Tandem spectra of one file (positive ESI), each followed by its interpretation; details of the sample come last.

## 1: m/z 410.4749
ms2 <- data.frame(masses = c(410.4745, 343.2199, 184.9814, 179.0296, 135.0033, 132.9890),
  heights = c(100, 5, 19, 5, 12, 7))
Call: Not annotated. Retention time: 705 s.

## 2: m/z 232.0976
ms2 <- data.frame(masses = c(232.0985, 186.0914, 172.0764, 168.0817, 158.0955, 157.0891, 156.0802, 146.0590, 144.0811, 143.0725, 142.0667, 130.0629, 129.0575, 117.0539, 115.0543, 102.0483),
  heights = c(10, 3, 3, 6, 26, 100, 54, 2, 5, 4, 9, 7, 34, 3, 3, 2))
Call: Ion C13H14NO3+, likely [M+H]+ of C13H13NO3; structure open. Retention time: 245 s.
Peak assignments: 129.0575 C9H7N+•; 144.0811 C10H10N+ (C3H4O3 lost); 156.0802 C11H10N+ (C2H4O3 lost); 157.0891 C11H11N+•; 158.0955 C11H12N+ (C2H2O3 lost); 232.0985 precursor

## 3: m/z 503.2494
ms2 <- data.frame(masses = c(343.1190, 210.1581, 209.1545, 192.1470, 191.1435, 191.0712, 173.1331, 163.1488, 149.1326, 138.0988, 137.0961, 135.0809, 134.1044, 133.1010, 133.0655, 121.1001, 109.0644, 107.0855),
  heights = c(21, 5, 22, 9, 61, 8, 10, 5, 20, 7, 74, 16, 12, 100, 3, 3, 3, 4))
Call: Ion C24H39O11+, likely [M+H]+ of C24H38O11; structure open. Retention time: 203 s.
Peak assignments: 133.1010 C10H13+; 135.0809 C9H11O+; 137.0961 C9H13O+; 149.1326 C11H17+; 163.1488 C12H19+; 173.1331 C13H17+; 191.1435 C13H19O+

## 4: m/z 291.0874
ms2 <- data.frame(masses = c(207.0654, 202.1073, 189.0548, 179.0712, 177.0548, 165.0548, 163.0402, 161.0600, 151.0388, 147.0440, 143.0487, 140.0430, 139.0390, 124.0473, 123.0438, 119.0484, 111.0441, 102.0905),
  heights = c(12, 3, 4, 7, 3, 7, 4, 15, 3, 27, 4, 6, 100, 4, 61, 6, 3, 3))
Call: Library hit: epicatechin; C15H14O6; [M+H]+; Oc1cc(O)c2c(c1)OC(c1ccc(O)c(O)c1)C(O)C2. Could also be 3`,4,4`,5,7-Pentahydroxyflavan (Oc1cc(O)c2c(c1)OC(c1ccc(O)c(O)c1)CC2O). Retention time: 158 s.
Peak assignments: 111.0441 C6H7O2+; 119.0484 C8H7O+; 123.0438 C7H7O2+; 139.0390 C7H7O3+; 143.0487 C10H7O+; 147.0440 C9H7O2+; 151.0388 C8H7O3+; 161.0600 C10H9O2+; 165.0548 C9H9O3+; 177.0548 C10H9O3+; 189.0548 C11H9O3+; 207.0654 C11H11O4+ (C4H4O2 lost)

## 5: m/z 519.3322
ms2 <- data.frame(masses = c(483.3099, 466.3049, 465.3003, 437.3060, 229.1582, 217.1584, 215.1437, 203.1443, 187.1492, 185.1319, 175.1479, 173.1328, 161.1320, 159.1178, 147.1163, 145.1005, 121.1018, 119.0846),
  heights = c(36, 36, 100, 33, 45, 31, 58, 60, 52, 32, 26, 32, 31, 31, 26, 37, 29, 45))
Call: Ion C30H47O7+, likely [M+H]+ of C30H46O7; structure open. Retention time: 261 s.
Peak assignments: 119.0846 C9H11+; 121.1018 C9H13+; 145.1005 C11H13+; 147.1163 C11H15+; 161.1320 C12H17+; 173.1328 C13H17+; 175.1479 C13H19+; 185.1319 C14H17+; 217.1584 C15H21O+; 229.1582 C16H21O+; 465.3003 C30H41O4+ (3 H2O lost); 483.3099 C30H43O5+ (2 H2O lost)

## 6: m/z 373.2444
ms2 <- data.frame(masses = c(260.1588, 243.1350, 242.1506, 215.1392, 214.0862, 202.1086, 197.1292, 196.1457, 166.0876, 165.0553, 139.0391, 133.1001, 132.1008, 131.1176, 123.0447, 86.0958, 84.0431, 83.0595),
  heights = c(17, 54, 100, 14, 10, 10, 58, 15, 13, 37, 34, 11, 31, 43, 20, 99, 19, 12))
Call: Ion C17H33N4O5+, likely [M+H]+ of C17H32N4O5; structure open. Retention time: 182 s.
Peak assignments: 83.0595 C4H7N2+; 86.0958 C5H12N+; 123.0447 C7H7O2+; 131.1176 C6H15N2O+; 133.1001 C10H13+; 139.0391 C7H7O3+; 165.0553 C9H9O3+; 215.1392 C10H19N2O3+

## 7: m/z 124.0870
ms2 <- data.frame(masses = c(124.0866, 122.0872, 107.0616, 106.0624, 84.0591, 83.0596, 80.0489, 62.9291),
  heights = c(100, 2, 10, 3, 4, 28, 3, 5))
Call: Composition C6H10N3+; not identified further. Retention time: 728 s.
Peak assignments: 80.0489 C5H6N+ (CH4N2 lost); 83.0596 C4H7N2+ (C2H3N lost); 124.0866 precursor

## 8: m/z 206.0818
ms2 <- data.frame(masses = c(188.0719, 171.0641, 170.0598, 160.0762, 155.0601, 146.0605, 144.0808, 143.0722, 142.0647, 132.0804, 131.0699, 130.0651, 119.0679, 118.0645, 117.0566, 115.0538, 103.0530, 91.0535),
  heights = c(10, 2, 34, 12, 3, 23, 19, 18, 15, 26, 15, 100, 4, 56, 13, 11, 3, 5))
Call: Level 2: Indolelactic acid | C11H11NO3 | [M+H]+ | O=C(O)C(O)Cc1c[nH]c2ccccc12. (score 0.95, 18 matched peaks). Retention time: 183 s.
Peak assignments: 91.0535 C7H7+; 115.0538 C9H7+ (C2H5NO3 lost); 117.0566 C8H7N+•; 118.0645 C8H8N+ (piece *c1c[nH]c2ccccc12); 130.0651 C9H8N+ indolylmethyl (quinolinium); 132.0804 C9H10N+ (piece *Cc1c[nH]c2ccccc12); 142.0647 C10H8N+ (CH2O2 + H2O lost); 143.0722 C10H9N+•; 144.0808 C10H10N+ (CH2O3 lost); 146.0605 C9H8NO+ (C2H4O2 lost); 160.0762 C10H10NO+ (CH2O2 lost); 170.0598 C11H8NO+ (2 H2O lost)

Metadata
Organism or sample type: Malus domestica
Mass spectrometer: maXis
Preparation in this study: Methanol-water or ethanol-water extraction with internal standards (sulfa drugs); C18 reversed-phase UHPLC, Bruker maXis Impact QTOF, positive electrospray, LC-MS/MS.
Run details: material: apple cider; strain: Granny; method: maXis Impact HD, C18, positive; extract: ethanol-water (9:1)
Keywords: apple cider
